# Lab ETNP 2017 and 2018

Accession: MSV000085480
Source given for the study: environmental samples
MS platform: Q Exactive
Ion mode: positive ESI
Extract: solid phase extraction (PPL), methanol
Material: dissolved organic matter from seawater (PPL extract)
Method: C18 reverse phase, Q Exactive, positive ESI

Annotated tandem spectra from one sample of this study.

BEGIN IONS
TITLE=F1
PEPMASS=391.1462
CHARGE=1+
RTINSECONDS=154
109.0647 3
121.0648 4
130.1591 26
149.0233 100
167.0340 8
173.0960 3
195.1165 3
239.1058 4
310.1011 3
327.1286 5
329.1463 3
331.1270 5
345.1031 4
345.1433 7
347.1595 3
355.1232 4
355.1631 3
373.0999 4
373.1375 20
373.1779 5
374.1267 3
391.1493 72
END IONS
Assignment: No annotation.

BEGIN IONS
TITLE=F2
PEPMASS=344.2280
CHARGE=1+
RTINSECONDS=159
87.0441 3
89.0597 100 C4H9O2+
107.0702 2
131.0702 1
133.0859 69 C6H13O3+
177.1122 18 C8H17O4+
195.1229 1
221.1383 2
239.1489 4
263.0925 1
281.1019 2
283.1750 3
291.0862 1
291.1224 1
309.0969 3
309.1339 2
326.1237 2
327.1085 3
327.2013 34 C14H31O8+ loss of NH3
END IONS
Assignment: Best structure, with high confidence: heptaethylene glycol, OCCOCCOCCOCCOCCOCCOCCO (C14H30O8, [M+NH4]+). Class: Organooxygen compounds.
Candidates for C14H30O8 [M+NH4]+, with the chance of each: heptaethylene glycol, OCCOCCOCCOCCOCCOCCOCCO 96%; not listed 4%

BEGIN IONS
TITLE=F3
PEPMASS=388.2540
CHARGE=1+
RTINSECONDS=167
87.0440 4 C4H7O2+
89.0597 100 C4H9O2+
107.0701 1
131.0702 2
133.0858 67 C6H13O3+
177.1121 21 C8H17O4+
221.1383 3
239.1490 1
283.1749 3
289.1066 1
307.1170 2
325.1275 1
327.2011 3
335.1126 2
353.1232 3
371.2275 24 C16H35O9+ loss of NH3
END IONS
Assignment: Best structure, with high confidence: Octaethylene glycol, OCCOCCOCCOCCOCCOCCOCCOCCO (C16H34O9, [M+NH4]+). Class: Organooxygen compounds.
Candidates for C16H34O9 [M+NH4]+, with the chance of each: Octaethylene glycol, OCCOCCOCCOCCOCCOCCOCCOCCO 91%; not listed 9%

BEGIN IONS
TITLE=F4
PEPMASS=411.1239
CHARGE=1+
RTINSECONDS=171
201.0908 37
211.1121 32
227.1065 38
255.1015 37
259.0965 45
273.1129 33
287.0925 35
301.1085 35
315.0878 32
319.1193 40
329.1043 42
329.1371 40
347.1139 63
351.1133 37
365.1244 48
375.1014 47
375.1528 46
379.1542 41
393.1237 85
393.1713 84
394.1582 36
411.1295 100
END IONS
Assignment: Unassigned.

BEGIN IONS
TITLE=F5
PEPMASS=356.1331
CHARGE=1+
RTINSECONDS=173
173.0964 27 C12H13O+
232.0965 33 C13H14NO3+
274.1101 27
275.0933 40
275.1271 46
278.1034 50
292.1199 42
293.1021 59 C15H17O6+ loss of CH5NO2
296.1115 34
303.0862 30 C16H15O6+ loss of 2 H2O + NH3
303.1228 52
306.0977 39 C15H16NO6+ loss of CH6O2
310.1294 39 C15H20NO6+ loss of CH2O2
320.1144 49
321.0971 70 C16H17O7+ loss of H2O + NH3
321.1336 86
324.1081 40 C15H18NO7+ loss of CH4O
338.1245 100 C16H20NO7+ loss of H2O
338.1610 47
339.1083 58 C16H19O8+ loss of NH3
339.1462 57
356.1343 29 precursor
END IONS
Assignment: The ion is C16H22NO8+.

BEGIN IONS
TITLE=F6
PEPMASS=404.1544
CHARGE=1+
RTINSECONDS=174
173.0963 21 C12H13O+
189.0909 22 C12H13O2+
219.1008 27 C13H15O3+
245.0807 21 C14H13O4+
263.0917 35 C14H15O5+
277.1073 39 C15H17O5+
291.0868 35 C15H15O6+
295.1175 23 C15H19O6+
305.1021 50 C16H17O6+ loss of CH9NO4
305.1379 26
309.0963 36 C15H17O7+ loss of C2H9NO3
323.1122 73 C16H19O7+ loss of CH7NO3
323.1493 28
333.1315 22
337.0918 29 C16H17O8+ loss of CH9NO2
341.1229 45 C16H21O8+ loss of CH5NO2
351.1073 74 C17H19O8+ loss of 2 H2O + NH3
351.1447 37
369.1177 100 C17H21O9+ loss of H2O + NH3
369.1556 29
387.1218 24
404.1559 53 precursor
END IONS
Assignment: Ion C17H26NO10+, likely [M+NH4]+ of C17H22O10; structure open.

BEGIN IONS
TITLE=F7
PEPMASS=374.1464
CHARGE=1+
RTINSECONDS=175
177.0904 21 C11H13O2+
189.0913 26 C12H13O2+
205.0864 20 C12H13O3+
233.0797 20
247.0969 27 C14H15O4+
251.0916 23 C13H15O5+
261.0764 23 C14H13O5+
261.1122 23 C15H17O4+
265.1065 26 C14H17O5+
275.0916 31 C15H15O5+ loss of CH9NO4
275.1276 24
279.0865 34 C14H15O6+ loss of C2H9NO3
293.1018 56 C15H17O6+ loss of CH7NO3
293.1381 39
303.1226 21
307.0813 21 C15H15O7+ loss of CH9NO2
311.1123 63 C15H19O7+ loss of CH5NO2
321.0970 46 C16H17O7+ loss of 2 H2O + NH3
321.1334 58
339.1072 100 C16H19O8+ loss of H2O + NH3
339.1442 61
357.1153 50
END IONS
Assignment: Ion C16H24NO9+, likely [M+NH4]+ of C16H20O9; structure open.

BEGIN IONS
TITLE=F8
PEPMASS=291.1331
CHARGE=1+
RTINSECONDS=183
124.0757 43 C7H10NO+
136.0755 5 C8H10NO+
145.1008 3 C11H13+
157.1008 4 C12H13+
185.0958 5 C13H13O+
199.1112 4 C14H15O+ loss of CH4N2O3
200.1069 5 C13H14NO+ loss of C2H5NO3
202.1232 5 C13H16NO+ loss of C2H3NO3
217.1004 7
227.1063 3
228.1024 4 C14H14NO2+ loss of CH5NO2
229.1355 3
230.1199 5
231.1125 4 C13H15N2O2+ loss of C2H4O2
245.1290 67 C14H17N2O2+ loss of CH2O2
246.1124 14 C14H16NO3+ loss of CH3NO
247.1441 8 C14H19N2O2+ loss of CO2
259.1082 5 C14H15N2O3+ loss of CH4O
273.1229 23 C15H17N2O3+ loss of H2O
273.1584 5
274.1071 8 C15H16NO4+ loss of NH3
291.1339 100 precursor
END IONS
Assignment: The ion is C15H19N2O4+.
